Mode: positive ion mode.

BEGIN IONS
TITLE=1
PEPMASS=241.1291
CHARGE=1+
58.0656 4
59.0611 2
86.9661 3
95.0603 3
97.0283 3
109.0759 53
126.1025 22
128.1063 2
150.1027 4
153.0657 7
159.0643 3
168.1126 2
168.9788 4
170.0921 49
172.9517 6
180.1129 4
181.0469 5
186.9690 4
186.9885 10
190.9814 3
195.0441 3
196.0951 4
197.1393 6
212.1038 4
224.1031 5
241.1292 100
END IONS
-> [M+H]+ of C10H16N4O3. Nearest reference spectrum Anserine, Cn1cncc1CC(NC(=O)CCN)C(=O)O; the fit is partial, so an isomer is as likely. tR 19 s.
Peaks: 58.0656: C3H8N+; 59.0611: C2H7N2+; 95.0603: C5H7N2+; 109.0759: C6H9N2+; 126.1025: C6H12N3+; 150.1027: C8H12N3+; 153.0657: C7H9N2O2+; 168.1126: C8H14N3O+; 170.0921: C7H12N3O2+; 180.1129: C9H14N3O+; 197.1393: C9H17N4O+; 224.1031: C10H14N3O3+; 241.1292: precursor

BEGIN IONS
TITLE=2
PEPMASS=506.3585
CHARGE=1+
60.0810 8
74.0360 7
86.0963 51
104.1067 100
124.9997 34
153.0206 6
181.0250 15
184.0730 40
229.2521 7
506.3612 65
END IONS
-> Likely formula C26H52NO6P ([M+H]+, ion C26H53NO6P+). tR 395 s.
Peaks: 60.0810: C3H10N+; 86.0963: C5H12N+; 104.1067: C5H14NO+; 124.9997: C2H6O4P+; 181.0250: C5H10O5P+; 184.0730: C5H15NO4P+; 229.2521: C15H33O+; 506.3612: precursor

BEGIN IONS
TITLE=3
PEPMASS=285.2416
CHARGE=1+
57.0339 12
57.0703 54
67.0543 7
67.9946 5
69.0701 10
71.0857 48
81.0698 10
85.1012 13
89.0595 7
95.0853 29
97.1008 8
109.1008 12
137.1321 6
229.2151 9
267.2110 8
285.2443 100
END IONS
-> C17H34O4, seen as [M+H-H2O]+: MG 14:0. tR 414 s.
Peaks: 57.0339: C3H5O+; 57.0703: C4H9+; 67.0543: C5H7+; 69.0701: C5H9+; 71.0857: C5H11+; 81.0698: C6H9+; 85.1012: C6H13+; 95.0853: C7H11+; 97.1008: C7H13+; 109.1008: C8H13+; 137.1321: C10H17+; 229.2151: C14H29O2+; 285.2443: precursor

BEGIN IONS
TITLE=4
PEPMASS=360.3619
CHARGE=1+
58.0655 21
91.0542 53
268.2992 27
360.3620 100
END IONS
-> Ion formula C25H46N+; adduct and structure open. tR 464 s.
Peaks: 58.0655: C3H8N+; 91.0542: C7H7+; 268.2992: C18H38N+; 360.3620: precursor

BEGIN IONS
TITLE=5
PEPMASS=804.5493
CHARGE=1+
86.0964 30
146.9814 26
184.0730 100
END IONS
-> [M+H]+ of PC 38:7, C46H78NO8P. tR 530 s.
Peaks: 86.0964: C5H12N+; 184.0730: C5H15NO4P+

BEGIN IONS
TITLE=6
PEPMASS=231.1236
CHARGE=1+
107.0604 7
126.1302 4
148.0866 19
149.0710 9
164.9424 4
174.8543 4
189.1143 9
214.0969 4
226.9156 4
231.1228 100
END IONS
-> Likely formula C12H14N4O ([M+H]+, ion C12H15N4O+). tR 703 s.
Peaks: 107.0604: C6H7N2+; 148.0866: C8H10N3+; 149.0710: C8H9N2O+; 214.0969: C12H12N3O+; 231.1228: precursor

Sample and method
Species: Mus musculus
Instrument: Q Exactive
Preparation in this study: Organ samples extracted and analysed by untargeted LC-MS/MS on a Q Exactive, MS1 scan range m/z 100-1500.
Run details: sex: female
Dataset: ABX 3D Mouse Plates 22-28
